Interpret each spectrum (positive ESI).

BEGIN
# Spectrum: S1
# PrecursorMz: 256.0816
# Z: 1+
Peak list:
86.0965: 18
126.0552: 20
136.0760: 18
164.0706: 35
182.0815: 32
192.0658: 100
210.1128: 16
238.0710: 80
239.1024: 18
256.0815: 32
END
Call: C11H14NO6+; most likely C11H13NO6 as [M+H]+. No structure assigned. It comes off at 0.6 min.
Candidates for C11H13NO6 [M+H]+, with the chance of each: 2-(3,4-dimethyl-2,5-dioxopyrrol-1-yl)pentanedioic acid, CC1=C(C)C(=O)N(C(CCC(=O)O)C(=O)O)C1=O: 0.11; not listed: 0.89
Fragment ions: 126.0552 C6H8NO2+ (loss of C5H6O4); 136.0760 C8H10NO+ (loss of C3H4O5); 164.0706 C9H10NO2+ (loss of C2H4O4); 182.0815 C9H12NO3+ (loss of C2H2O3); 192.0658 C10H10NO3+ (loss of CH2O2 + H2O); 238.0710 C11H12NO5+ (loss of H2O); 256.0815 precursor

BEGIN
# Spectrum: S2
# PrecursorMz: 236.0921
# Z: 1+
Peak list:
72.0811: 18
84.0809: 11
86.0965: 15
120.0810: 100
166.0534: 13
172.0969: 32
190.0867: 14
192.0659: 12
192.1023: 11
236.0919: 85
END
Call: Composition C12H14NO4+; not identified further. It comes off at 0.6 min.
Fragment ions: 72.0811 C4H10N+ (loss of C8H4O4); 84.0809 C5H10N+ (loss of C7H4O4); 120.0810 C8H10N+ (loss of C4H4O4); 190.0867 C11H12NO2+ (loss of CH2O2); 192.0659 C10H10NO3+ (loss of C2H4O); 192.1023 C11H14NO2+ (loss of CO2); 236.0919 precursor

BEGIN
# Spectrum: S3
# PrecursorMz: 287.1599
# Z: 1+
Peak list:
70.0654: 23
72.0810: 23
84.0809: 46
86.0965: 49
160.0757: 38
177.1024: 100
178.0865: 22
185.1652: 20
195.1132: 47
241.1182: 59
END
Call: Tentative composition C13H23N2O5+. It comes off at 0.6 min.
Fragment ions: 70.0654 C4H8N+; 72.0810 C4H10N+; 84.0809 C5H10N+; 86.0965 C5H12N+; 160.0757 C10H10NO+ (loss of C3H13NO4); 177.1024 C10H13N2O+ (loss of C3H10O4); 178.0865 C10H12NO2+ (loss of C3H11NO3); 185.1652 C10H21N2O+ (loss of C3H2O4); 195.1132 C10H15N2O2+ (loss of C3H8O3); 241.1182 C11H17N2O4+ (loss of C2H6O)

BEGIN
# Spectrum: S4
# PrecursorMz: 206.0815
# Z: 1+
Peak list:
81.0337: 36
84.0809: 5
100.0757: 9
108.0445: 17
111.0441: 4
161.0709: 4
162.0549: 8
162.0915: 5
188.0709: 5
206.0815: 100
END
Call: Tentative composition C11H12NO3+. It comes off at 0.6 min.
Fragment ions: 81.0337 C5H5O+ (loss of C6H7NO2); 108.0445 C6H6NO+ (loss of C5H6O2); 111.0441 C6H7O2+ (loss of C5H5NO); 162.0549 C9H8NO2+ (loss of C2H4O); 162.0915 C10H12NO+ (loss of CO2); 188.0709 C11H10NO2+ (loss of H2O); 206.0815 precursor

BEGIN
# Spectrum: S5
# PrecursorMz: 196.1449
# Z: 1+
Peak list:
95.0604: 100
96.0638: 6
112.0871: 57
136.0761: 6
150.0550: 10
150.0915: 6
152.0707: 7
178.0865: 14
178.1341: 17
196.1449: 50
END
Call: C10H18N3O+; most likely C10H17N3O as [M+H]+. No structure assigned. It comes off at 0.7 min.
Fragment ions: 95.0604 C5H7N2+ (loss of C5H11NO); 112.0871 C5H10N3+ (loss of C5H8O); 136.0761 C8H10NO+ (loss of C2H8N2); 150.0915 C9H12NO+ (loss of CH6N2); 178.1341 C10H16N3+ (loss of H2O); 196.1449 precursor

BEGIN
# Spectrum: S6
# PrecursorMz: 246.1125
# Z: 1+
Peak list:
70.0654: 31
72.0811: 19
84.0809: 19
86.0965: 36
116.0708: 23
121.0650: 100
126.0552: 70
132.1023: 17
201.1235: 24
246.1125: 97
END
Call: Composition C14H16NO3+; not identified further. It comes off at 0.8 min.
Fragment ions: 70.0654 C4H8N+ (loss of C10H8O3); 72.0811 C4H10N+ (loss of C10H6O3); 84.0809 C5H10N+ (loss of C9H6O3); 116.0708 C5H10NO2+ (loss of C9H6O); 121.0650 C8H9O+ (loss of C6H7NO2); 126.0552 C6H8NO2+ (loss of C8H8O); 246.1125 precursor

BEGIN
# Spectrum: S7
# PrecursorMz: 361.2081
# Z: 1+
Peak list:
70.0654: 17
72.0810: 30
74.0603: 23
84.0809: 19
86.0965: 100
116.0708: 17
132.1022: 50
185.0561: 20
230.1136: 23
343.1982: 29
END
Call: C15H29N4O6+; most likely C15H28N4O6 as [M+H]+. No structure assigned. It comes off at 0.8 min.
Fragment ions: 70.0654 C4H8N+; 72.0810 C4H10N+; 74.0603 C3H8NO+; 84.0809 C5H10N+; 86.0965 C5H12N+; 116.0708 C5H10NO2+; 132.1022 C6H14NO2+; 185.0561 C7H9N2O4+ (loss of C8H20N2O2); 230.1136 C9H16N3O4+ (loss of C6H13NO2); 343.1982 C15H27N4O5+ (loss of H2O)

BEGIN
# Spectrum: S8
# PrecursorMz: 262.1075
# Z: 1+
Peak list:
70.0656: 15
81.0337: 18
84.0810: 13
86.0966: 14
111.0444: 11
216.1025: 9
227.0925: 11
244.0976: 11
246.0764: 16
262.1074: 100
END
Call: C14H16NO4+; most likely C14H15NO4 as [M+H]+. No structure assigned. It comes off at 0.9 min.
Candidates for C14H15NO4 [M+H]+, with the chance of each: 2-(furan-2-ylmethylamino)-3-(4-hydroxyphenyl)propanoic acid, O=C(O)C(Cc1ccc(O)cc1)NCc1ccco1: 0.05; O=Cc1ccc(CO)n1CCc1ccc(O)c(O)c1: 0.05; not listed: 0.90
Fragment ions: 70.0656 C4H8N+ (loss of C10H8O4); 81.0337 C5H5O+ (loss of C9H11NO3); 84.0810 C5H10N+ (loss of C9H6O4); 111.0444 C6H7O2+ (loss of C8H9NO2); 216.1025 C13H14NO2+ (loss of CH2O2); 244.0976 C14H14NO3+ (loss of H2O); 246.0764 C13H12NO4+ (loss of CH4); 262.1074 precursor

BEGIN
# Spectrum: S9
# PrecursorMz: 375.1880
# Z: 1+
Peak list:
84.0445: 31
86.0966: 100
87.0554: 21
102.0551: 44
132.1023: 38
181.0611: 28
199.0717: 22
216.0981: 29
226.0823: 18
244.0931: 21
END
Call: C15H27N4O7+; most likely C15H26N4O7 as [M+H]+. No structure assigned. It comes off at 0.9 min.
Candidates for C15H26N4O7 [M+H]+, with the chance of each: Asn-Glu-Ile, CCC(C)C(NC(=O)C(CCC(=O)O)NC(=O)C(N)CC(N)=O)C(=O)O: 0.09; Asn-Glu-Leu, CC(C)CC(NC(=O)C(CCC(=O)O)NC(=O)C(N)CC(N)=O)C(=O)O: 0.06; not listed: 0.85
Fragment ions: 84.0445 C4H6NO+; 86.0966 C5H12N+; 87.0554 C3H7N2O+; 102.0551 C4H8NO2+; 132.1023 C6H14NO2+; 181.0611 C8H9N2O3+ (loss of C7H18N2O4); 199.0717 C8H11N2O4+ (loss of C7H16N2O3); 216.0981 C8H14N3O4+ (loss of C7H13NO3); 226.0823 C9H12N3O4+ (loss of C6H15NO3); 244.0931 C9H14N3O5+ (loss of C6H13NO2)

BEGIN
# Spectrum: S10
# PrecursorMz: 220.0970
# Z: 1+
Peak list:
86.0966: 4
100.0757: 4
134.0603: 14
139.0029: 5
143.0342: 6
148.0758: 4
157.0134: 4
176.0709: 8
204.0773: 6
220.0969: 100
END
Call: Composition C12H14NO3+; not identified further. It comes off at 0.9 min.
Fragment ions: 100.0757 C5H10NO+ (loss of C7H4O2); 134.0603 C8H8NO+ (loss of C4H6O2); 148.0758 C9H10NO+ (loss of C3H4O2); 176.0709 C10H10NO2+ (loss of C2H4O); 220.0969 precursor

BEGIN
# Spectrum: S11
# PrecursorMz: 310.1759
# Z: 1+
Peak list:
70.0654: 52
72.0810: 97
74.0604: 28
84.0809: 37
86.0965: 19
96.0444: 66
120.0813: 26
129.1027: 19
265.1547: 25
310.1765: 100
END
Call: Tentative composition C15H24N3O4+. It comes off at 0.9 min.
Fragment ions: 70.0654 C4H8N+; 72.0810 C4H10N+; 74.0604 C3H8NO+; 84.0809 C5H10N+; 86.0965 C5H12N+; 96.0444 C5H6NO+; 120.0813 C8H10N+ (loss of C7H14N2O4); 129.1027 C6H13N2O+ (loss of C9H11NO3); 265.1547 C14H21N2O3+ (loss of CH3NO); 310.1765 precursor

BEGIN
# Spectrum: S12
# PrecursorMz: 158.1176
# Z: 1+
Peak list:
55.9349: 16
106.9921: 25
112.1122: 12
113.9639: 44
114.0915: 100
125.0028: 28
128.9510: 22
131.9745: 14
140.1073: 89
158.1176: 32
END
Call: Composition C8H16NO2+; not identified further. It comes off at 1.0 min.
Fragment ions: 112.1122 C7H14N+ (loss of CH2O2); 114.0915 C6H12NO+ (loss of C2H4O); 140.1073 C8H14NO+ (loss of H2O); 158.1176 precursor

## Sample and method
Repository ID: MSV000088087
